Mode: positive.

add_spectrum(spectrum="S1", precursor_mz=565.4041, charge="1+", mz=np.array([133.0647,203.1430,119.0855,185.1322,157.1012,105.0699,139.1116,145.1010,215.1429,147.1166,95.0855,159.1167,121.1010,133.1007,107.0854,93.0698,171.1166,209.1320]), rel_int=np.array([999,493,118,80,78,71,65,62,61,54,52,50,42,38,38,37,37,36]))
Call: C40H52O2, seen as [M+H]+. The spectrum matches Canthaxanthin (Euglenanone), CC(C=CC=C(C)C=CC1=C(C)C(=O)CCC1(C)C)=CC=CC=C(C)C=CC=C(C)C=CC1=C(C)C(=O)CCC1(C)C (MSI level 2). Eluted at 9.9 min.
Assigned peaks: m/z 215.1429 C15H19O+; m/z 209.1320 C16H17+; m/z 203.1430 C14H19O+; m/z 185.1322 C14H17+; m/z 171.1166 C13H15+; m/z 159.1167 C12H15+; m/z 157.1012 C12H13+; m/z 147.1166 C11H15+; m/z 145.1010 C11H13+; m/z 139.1116 C9H15O+; m/z 133.1007 C10H13+; m/z 133.0647 C9H9O+; m/z 121.1010 C9H13+; m/z 119.0855 C9H11+; m/z 107.0854 C8H11+; m/z 105.0699 C8H9+; m/z 95.0855 C7H11+; m/z 93.0698 C7H9+

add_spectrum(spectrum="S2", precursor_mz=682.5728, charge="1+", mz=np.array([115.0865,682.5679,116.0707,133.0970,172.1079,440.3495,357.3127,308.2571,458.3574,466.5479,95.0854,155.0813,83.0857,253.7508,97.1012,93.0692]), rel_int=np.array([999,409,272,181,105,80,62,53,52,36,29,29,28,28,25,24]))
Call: Ion C39H76N3O6+, likely [M+H]+ of C39H75N3O6; structure open. Eluted at 10.0 min.
Candidates for C39H75N3O6 [M+H]+, with the chance of each: 0.21 CC(C)CCCCCCCCCCCC(=O)OC(CCCCCCCCCCCC(C)C)CC(=O)NCC(=O)NC(CCCN)C(=O)O (in silico); 0.79 not listed
Assigned peaks: m/z 682.5679 precursor; m/z 458.3574 C24H48N3O5+; m/z 308.2571 C19H34NO2+; m/z 172.1079 C7H14N3O2+; m/z 133.0970 C5H13N2O2+; m/z 116.0707 C5H10NO2+; m/z 115.0865 C5H11N2O+

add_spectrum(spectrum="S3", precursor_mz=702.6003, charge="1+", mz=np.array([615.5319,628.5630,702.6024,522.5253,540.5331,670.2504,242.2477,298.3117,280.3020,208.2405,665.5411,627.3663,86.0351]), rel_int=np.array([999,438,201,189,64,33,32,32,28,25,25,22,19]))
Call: Unassigned. Eluted at 10.2 min.

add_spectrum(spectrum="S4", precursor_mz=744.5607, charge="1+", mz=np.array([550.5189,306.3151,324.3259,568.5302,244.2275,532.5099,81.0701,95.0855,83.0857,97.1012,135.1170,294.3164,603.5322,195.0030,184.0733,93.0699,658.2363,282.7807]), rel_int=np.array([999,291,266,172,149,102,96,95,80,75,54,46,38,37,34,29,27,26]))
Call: Ion C41H78NO10+, likely [M+H]+ of C41H77NO10; structure open. Likely class: Sphingolipids. Eluted at 9.5 min.
Candidates for C41H77NO10 [M+H]+, with the chance of each: 0.50 CCCCCCCCCCCCC(O)C(=O)NC(COC1OC(C(=O)O)C(O)C(O)C1O)C(O)CCCCCCCCCC1CC1CCCCCC; 0.50 not listed
Assigned peaks: m/z 568.5302 C35H70NO4+; m/z 550.5189 C35H68NO3+; m/z 532.5099 C35H66NO2+; m/z 324.3259 C21H42NO+; m/z 306.3151 C21H40N+; m/z 294.3164 C20H40N+; m/z 244.2275 C14H30NO2+; m/z 135.1170 C10H15+; m/z 97.1012 C7H13+; m/z 95.0855 C7H11+; m/z 83.0857 C6H11+; m/z 81.0701 C6H9+

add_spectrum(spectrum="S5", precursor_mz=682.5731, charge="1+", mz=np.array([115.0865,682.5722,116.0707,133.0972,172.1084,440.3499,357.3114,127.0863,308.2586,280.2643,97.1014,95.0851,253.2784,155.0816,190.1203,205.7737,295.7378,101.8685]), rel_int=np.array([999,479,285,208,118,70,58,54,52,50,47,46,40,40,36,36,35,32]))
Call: Ion C39H76N3O6+, likely [M+H]+ of C39H75N3O6; structure open. Likely class: Carboxylic acids and derivatives. Eluted at 10.1 min.
Candidates for C39H75N3O6 [M+H]+, with the chance of each: 0.21 CC(C)CCCCCCCCCCCC(=O)OC(CCCCCCCCCCCC(C)C)CC(=O)NCC(=O)NC(CCCN)C(=O)O (in silico); 0.79 not listed
Assigned peaks: m/z 682.5722 precursor; m/z 357.3114 C20H41N2O3+; m/z 308.2586 C19H34NO2+; m/z 280.2643 C18H34NO+; m/z 172.1084 C7H14N3O2+; m/z 133.0972 C5H13N2O2+; m/z 127.0863 C6H11N2O+; m/z 116.0707 C5H10NO2+; m/z 115.0865 C5H11N2O+; m/z 97.1014 C7H13+; m/z 95.0851 C7H11+

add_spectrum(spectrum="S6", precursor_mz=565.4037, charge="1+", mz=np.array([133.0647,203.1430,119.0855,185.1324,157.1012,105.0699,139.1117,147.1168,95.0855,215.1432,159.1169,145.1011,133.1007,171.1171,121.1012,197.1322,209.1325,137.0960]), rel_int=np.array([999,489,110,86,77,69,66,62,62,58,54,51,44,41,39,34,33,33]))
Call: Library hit: Canthaxanthin (Euglenanone); C40H52O2; [M+H]+; C(C)(C=CC=C(C)C=CC1=C(C)C(=O)CCC1(C)C)=CC=CC=C(C)C=CC=C(C)C=CC1=C(C)C(=O)CCC1(C)C. Eluted at 10.0 min.
Assigned peaks: m/z 215.1432 C15H19O+; m/z 209.1325 C16H17+; m/z 203.1430 C14H19O+; m/z 197.1322 C15H17+; m/z 185.1324 C14H17+; m/z 171.1171 C13H15+; m/z 159.1169 C12H15+; m/z 157.1012 C12H13+; m/z 147.1168 C11H15+; m/z 145.1011 C11H13+; m/z 139.1117 C9H15O+; m/z 137.0960 C9H13O+; m/z 133.1007 C10H13+; m/z 133.0647 C9H9O+; m/z 121.1012 C9H13+; m/z 119.0855 C9H11+; m/z 105.0699 C8H9+; m/z 95.0855 C7H11+

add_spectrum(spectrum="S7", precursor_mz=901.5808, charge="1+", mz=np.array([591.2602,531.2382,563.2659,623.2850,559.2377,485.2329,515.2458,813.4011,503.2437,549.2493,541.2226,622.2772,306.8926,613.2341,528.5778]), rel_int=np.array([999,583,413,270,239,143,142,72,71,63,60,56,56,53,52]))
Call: Ion C56H77N4O6+, likely [M+H]+ of C56H76N4O6; structure open. Eluted at 11.2 min.
Assigned peaks: m/z 623.2850 C36H39N4O6+; m/z 591.2602 C35H35N4O5+; m/z 563.2659 C34H35N4O4+; m/z 549.2493 C33H33N4O4+; m/z 531.2382 C33H31N4O3+

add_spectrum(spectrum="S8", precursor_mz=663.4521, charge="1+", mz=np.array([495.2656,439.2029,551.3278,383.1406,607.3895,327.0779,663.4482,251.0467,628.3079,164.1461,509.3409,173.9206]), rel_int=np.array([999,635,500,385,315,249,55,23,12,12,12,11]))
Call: C42H63O4P, seen as [M+H]+. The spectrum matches Tris(2,4-di-tert-butylphenyl)phosphate, CC(C)(C)c1ccc(OP(=O)(Oc2ccc(C(C)(C)C)cc2C(C)(C)C)Oc2ccc(C(C)(C)C)cc2C(C)(C)C)c(C(C)(C)C)c1 (MSI level 2). Eluted at 11.7 min.
Assigned peaks: m/z 663.4482 precursor; m/z 607.3895 C38H56O4P+ (C4H8 lost); m/z 551.3278 C34H48O4P+; m/z 495.2656 C30H40O4P+; m/z 439.2029 C26H32O4P+; m/z 383.1406 C22H24O4P+

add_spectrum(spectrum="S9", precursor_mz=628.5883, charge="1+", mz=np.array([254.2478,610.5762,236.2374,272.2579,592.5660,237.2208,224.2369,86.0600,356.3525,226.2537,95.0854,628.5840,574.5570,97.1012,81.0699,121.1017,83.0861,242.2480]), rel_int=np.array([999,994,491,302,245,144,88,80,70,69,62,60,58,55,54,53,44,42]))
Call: Ion C38H78NO5+, likely [M+H]+ of C38H77NO5; structure open. Eluted at 12.8 min.
Assigned peaks: m/z 628.5840 precursor; m/z 610.5762 C38H76NO4+ (H2O lost); m/z 592.5660 C38H74NO3+ (2 H2O lost); m/z 574.5570 C38H72NO2+ (3 H2O lost); m/z 356.3525 C22H46NO2+; m/z 272.2579 C16H34NO2+; m/z 254.2478 C16H32NO+; m/z 242.2480 C15H32NO+; m/z 237.2208 C16H29O+; m/z 236.2374 C16H30N+; m/z 226.2537 C15H32N+; m/z 224.2369 C15H30N+; m/z 121.1017 C9H13+; m/z 97.1012 C7H13+; m/z 95.0854 C7H11+; m/z 86.0600 C4H8NO+; m/z 83.0861 C6H11+; m/z 81.0699 C6H9+

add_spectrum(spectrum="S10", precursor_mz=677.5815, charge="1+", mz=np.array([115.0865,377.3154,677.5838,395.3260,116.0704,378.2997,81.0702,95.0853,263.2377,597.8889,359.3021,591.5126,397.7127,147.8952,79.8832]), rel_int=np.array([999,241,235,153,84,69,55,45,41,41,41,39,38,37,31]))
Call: Ion C41H77N2O5+, likely [M+H]+ of C41H76N2O5; structure open. Eluted at 11.2 min.
Candidates for C41H76N2O5 [M+H]+, with the chance of each: 0.06 CCCCCCCCC=CCCCCCCCC(=O)OC(C=CCCCCCCCC)CCCCCCC(=O)NC(CCCN)C(=O)O; 0.05 CCCCCCCCC=CCCCCCCCC(=O)OC(CCCCCC=CCCCCCCCC)CC(=O)NC(CCCN)C(=O)O (in silico); 0.89 not listed
Assigned peaks: m/z 677.5838 precursor; m/z 395.3260 C23H43N2O3+; m/z 378.2997 C23H40NO3+; m/z 377.3154 C23H41N2O2+; m/z 263.2377 C18H31O+; m/z 116.0704 C5H10NO2+; m/z 115.0865 C5H11N2O+; m/z 95.0853 C7H11+; m/z 81.0702 C6H9+

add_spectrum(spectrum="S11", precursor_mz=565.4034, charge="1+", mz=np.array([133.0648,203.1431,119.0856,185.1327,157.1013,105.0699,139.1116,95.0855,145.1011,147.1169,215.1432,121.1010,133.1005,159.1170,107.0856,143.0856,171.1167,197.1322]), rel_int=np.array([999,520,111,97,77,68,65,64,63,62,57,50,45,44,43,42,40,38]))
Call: Neutral formula C40H52O2 ([M+H]+); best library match Canthaxanthin (Euglenanone), SMILES CC(C=CC=C(C)C=CC1=C(C)C(=O)CCC1(C)C)=CC=CC=C(C)C=CC=C(C)C=CC1=C(C)C(=O)CCC1(C)C. Eluted at 10.1 min.
Assigned peaks: m/z 215.1432 C15H19O+; m/z 203.1431 C14H19O+; m/z 197.1322 C15H17+; m/z 185.1327 C14H17+; m/z 171.1167 C13H15+; m/z 159.1170 C12H15+; m/z 157.1013 C12H13+; m/z 147.1169 C11H15+; m/z 145.1011 C11H13+; m/z 143.0856 C11H11+; m/z 139.1116 C9H15O+; m/z 133.1005 C10H13+; m/z 133.0648 C9H9O+; m/z 121.1010 C9H13+; m/z 119.0856 C9H11+; m/z 107.0856 C8H11+; m/z 105.0699 C8H9+; m/z 95.0855 C7H11+

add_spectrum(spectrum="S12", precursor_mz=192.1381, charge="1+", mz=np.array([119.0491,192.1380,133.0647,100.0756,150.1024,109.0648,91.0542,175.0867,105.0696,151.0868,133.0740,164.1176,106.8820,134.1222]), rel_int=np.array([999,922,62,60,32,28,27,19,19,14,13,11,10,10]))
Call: The ion is C12H18NO+. Likely class: Benzene and substituted derivatives. Eluted at 9.9 min.
Assigned peaks: m/z 192.1380 precursor; m/z 133.0647 C9H9O+ (C3H9N lost); m/z 119.0491 C8H7O+ (C4H11N lost); m/z 100.0756 C5H10NO+ (C7H8 lost)

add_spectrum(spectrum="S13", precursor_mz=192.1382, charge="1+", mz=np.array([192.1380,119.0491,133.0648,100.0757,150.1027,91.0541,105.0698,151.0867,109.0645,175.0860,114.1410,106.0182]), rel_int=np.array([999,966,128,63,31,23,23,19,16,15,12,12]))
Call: The ion is C12H18NO+. Eluted at 9.6 min.
Assigned peaks: m/z 192.1380 precursor; m/z 133.0648 C9H9O+ (C3H9N lost); m/z 119.0491 C8H7O+ (C4H11N lost); m/z 100.0757 C5H10NO+ (C7H8 lost)

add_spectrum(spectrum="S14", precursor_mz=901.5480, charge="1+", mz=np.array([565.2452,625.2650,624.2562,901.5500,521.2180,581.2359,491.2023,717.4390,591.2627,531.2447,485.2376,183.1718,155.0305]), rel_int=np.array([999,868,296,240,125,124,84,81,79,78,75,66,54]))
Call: Not annotated. Eluted at 11.0 min.

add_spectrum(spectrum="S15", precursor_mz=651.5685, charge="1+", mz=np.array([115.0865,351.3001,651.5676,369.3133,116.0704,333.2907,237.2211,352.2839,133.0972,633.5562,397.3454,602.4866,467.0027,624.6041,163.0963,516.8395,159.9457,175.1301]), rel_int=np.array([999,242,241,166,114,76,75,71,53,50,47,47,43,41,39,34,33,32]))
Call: Ion C39H75N2O5+, likely [M+H]+ of C39H74N2O5; structure open. Likely class: Carboxylic acids and derivatives. Eluted at 11.1 min.
Candidates for C39H74N2O5 [M+H]+, with the chance of each: 0.09 CCCCCCCCC=CCCCCCCCC(=O)OC(CCCCCCCCCCCCC)CC(=O)NC(CCCN)C(=O)O (in silico); 0.07 CCCCCCCCC=CCCCCCCCC(=O)OC(CCCCCCCC)CCCCCCC(=O)NC(CCCN)C(=O)O; 0.84 not listed
Assigned peaks: m/z 651.5676 precursor; m/z 633.5562 C39H73N2O4+ (H2O lost); m/z 352.2839 C21H38NO3+; m/z 351.3001 C21H39N2O2+; m/z 333.2907 C21H37N2O+; m/z 237.2211 C16H29O+; m/z 133.0972 C5H13N2O2+; m/z 116.0704 C5H10NO2+; m/z 115.0865 C5H11N2O+

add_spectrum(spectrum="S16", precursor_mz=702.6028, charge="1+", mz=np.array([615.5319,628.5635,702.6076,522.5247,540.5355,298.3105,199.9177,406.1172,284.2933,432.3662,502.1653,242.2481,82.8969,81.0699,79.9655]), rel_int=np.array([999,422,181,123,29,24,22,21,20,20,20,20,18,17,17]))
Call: Precursor ion composition C44H80NO5+; no structure assigned. Eluted at 10.3 min.
Assigned peaks: m/z 702.6076 precursor; m/z 628.5635 C41H74NO3+ (C3H6O2 lost); m/z 615.5319 C40H71O4+ (C4H9NO lost); m/z 522.5247 C34H68NO2+

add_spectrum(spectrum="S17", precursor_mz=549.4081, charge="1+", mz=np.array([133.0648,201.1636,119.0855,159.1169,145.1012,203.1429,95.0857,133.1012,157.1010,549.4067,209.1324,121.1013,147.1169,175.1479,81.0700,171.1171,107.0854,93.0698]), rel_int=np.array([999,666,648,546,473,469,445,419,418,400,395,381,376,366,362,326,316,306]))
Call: Tentative composition C40H53O+. Likely class: Prenol lipids. Eluted at 10.0 min.
Assigned peaks: m/z 549.4067 precursor; m/z 209.1324 C16H17+; m/z 203.1429 C14H19O+; m/z 201.1636 C15H21+; m/z 175.1479 C13H19+; m/z 171.1171 C13H15+; m/z 159.1169 C12H15+; m/z 157.1010 C12H13+; m/z 147.1169 C11H15+; m/z 145.1012 C11H13+; m/z 133.1012 C10H13+; m/z 133.0648 C9H9O+; m/z 121.1013 C9H13+; m/z 119.0855 C9H11+; m/z 107.0854 C8H11+; m/z 95.0857 C7H11+; m/z 93.0698 C7H9+; m/z 81.0700 C6H9+

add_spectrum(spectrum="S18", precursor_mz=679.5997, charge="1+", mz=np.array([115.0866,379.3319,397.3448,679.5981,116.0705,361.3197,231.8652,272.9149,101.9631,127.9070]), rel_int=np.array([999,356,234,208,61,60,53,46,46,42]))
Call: Ion C41H79N2O5+, likely [M+H]+ of C41H78N2O5; structure open. Likely class: Carboxylic acids and derivatives. Eluted at 13.4 min.
Candidates for C41H78N2O5 [M+H]+, with the chance of each: 0.10 CCCCCCCCC=CCCCCCCCC(=O)OC(CCCCCCCCCCCCCCC)CC(=O)NC(CCCN)C(=O)O (in silico); 0.10 CCCCCCCCC=CCCCCCCCC(=O)OC(CCCCCCCCC)CCCCCCCC(=O)NC(CCCN)C(=O)O; 0.80 not listed
Assigned peaks: m/z 679.5981 precursor; m/z 379.3319 C23H43N2O2+; m/z 361.3197 C23H41N2O+; m/z 116.0705 C5H10NO2+; m/z 115.0866 C5H11N2O+

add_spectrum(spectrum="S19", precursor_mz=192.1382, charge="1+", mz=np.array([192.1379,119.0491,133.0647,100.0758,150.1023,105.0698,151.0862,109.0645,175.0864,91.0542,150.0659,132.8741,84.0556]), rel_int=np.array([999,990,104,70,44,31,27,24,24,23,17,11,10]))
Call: The ion is C12H18NO+. Eluted at 9.5 min.
Assigned peaks: m/z 192.1379 precursor; m/z 133.0647 C9H9O+ (C3H9N lost); m/z 119.0491 C8H7O+ (C4H11N lost); m/z 100.0758 C5H10NO+ (C7H8 lost)

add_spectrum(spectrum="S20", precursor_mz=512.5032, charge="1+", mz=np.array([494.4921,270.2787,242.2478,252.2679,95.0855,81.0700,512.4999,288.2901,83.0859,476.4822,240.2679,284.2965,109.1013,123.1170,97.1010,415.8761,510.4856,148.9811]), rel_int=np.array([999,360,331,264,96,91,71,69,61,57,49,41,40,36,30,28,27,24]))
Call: Ion C32H66NO3+, likely [M+H]+ of C32H65NO3; structure open. Eluted at 10.8 min.
Assigned peaks: m/z 512.4999 precursor; m/z 494.4921 C32H64NO2+ (H2O lost); m/z 476.4822 C32H62NO+ (2 H2O lost); m/z 288.2901 C17H38NO2+; m/z 270.2787 C17H36NO+; m/z 252.2679 C17H34N+; m/z 242.2478 C15H32NO+; m/z 240.2679 C16H34N+; m/z 95.0855 C7H11+; m/z 83.0859 C6H11+; m/z 81.0700 C6H9+

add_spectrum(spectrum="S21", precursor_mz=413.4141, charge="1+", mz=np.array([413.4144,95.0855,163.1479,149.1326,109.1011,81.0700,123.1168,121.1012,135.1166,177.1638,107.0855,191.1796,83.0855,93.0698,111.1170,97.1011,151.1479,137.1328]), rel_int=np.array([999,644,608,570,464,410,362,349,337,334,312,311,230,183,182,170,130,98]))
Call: The ion is C30H53+. Eluted at 10.6 min.
Assigned peaks: m/z 413.4144 precursor; m/z 191.1796 C14H23+; m/z 177.1638 C13H21+; m/z 163.1479 C12H19+; m/z 151.1479 C11H19+; m/z 149.1326 C11H17+; m/z 137.1328 C10H17+; m/z 135.1166 C10H15+; m/z 123.1168 C9H15+; m/z 121.1012 C9H13+; m/z 111.1170 C8H15+; m/z 109.1011 C8H13+; m/z 107.0855 C8H11+; m/z 97.1011 C7H13+; m/z 95.0855 C7H11+; m/z 93.0698 C7H9+; m/z 83.0855 C6H11+; m/z 81.0700 C6H9+

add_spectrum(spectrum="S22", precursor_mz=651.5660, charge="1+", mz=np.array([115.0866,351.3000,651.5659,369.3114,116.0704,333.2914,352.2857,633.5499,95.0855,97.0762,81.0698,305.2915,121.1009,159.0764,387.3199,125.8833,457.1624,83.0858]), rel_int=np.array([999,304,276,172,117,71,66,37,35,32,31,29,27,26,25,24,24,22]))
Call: Ion C39H75N2O5+, likely [M+H]+ of C39H74N2O5; structure open. Likely class: Carboxylic acids and derivatives. Eluted at 11.1 min.
Candidates for C39H74N2O5 [M+H]+, with the chance of each: 0.09 CCCCCCCCC=CCCCCCCCC(=O)OC(CCCCCCCCCCCCC)CC(=O)NC(CCCN)C(=O)O (in silico); 0.07 CCCCCCCCC=CCCCCCCCC(=O)OC(CCCCCCCC)CCCCCCC(=O)NC(CCCN)C(=O)O; 0.84 not listed
Assigned peaks: m/z 651.5659 precursor; m/z 369.3114 C21H41N2O3+; m/z 352.2857 C21H38NO3+; m/z 351.3000 C21H39N2O2+; m/z 333.2914 C21H37N2O+; m/z 116.0704 C5H10NO2+; m/z 115.0866 C5H11N2O+

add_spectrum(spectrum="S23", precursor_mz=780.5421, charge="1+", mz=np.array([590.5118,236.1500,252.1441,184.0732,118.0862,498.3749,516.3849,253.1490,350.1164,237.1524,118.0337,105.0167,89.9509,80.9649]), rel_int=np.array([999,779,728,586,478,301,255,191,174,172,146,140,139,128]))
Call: Not annotated. Eluted at 9.8 min.

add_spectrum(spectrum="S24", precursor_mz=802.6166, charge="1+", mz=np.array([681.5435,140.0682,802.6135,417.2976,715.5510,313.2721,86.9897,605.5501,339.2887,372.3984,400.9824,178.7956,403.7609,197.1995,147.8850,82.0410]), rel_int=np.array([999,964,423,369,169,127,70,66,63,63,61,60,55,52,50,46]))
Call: No annotation. Eluted at 12.9 min.

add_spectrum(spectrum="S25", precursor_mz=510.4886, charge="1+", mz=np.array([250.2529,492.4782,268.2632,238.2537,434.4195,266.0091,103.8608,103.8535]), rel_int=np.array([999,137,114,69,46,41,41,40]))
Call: Ion C32H64NO3+, likely [M+H]+ of C32H63NO3; structure open. Likely class: Sphingolipids. Eluted at 10.5 min.
Assigned peaks: m/z 492.4782 C32H62NO2+ (H2O lost); m/z 268.2632 C17H34NO+; m/z 250.2529 C17H32N+; m/z 238.2537 C16H32N+

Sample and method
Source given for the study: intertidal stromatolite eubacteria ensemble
MS platform: Q Exactive
Preparation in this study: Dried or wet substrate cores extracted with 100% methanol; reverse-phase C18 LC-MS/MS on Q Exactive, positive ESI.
Setting: Middle of pool
Core depth: top
Method: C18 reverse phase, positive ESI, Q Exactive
Time: day 2
Extract: methanol (100%)
Material: stromatolite substrate core
Project: South African (Nov 2018) and San Diego (Jan 2019) stromatolites tissue/substrate only ESI+
Accession: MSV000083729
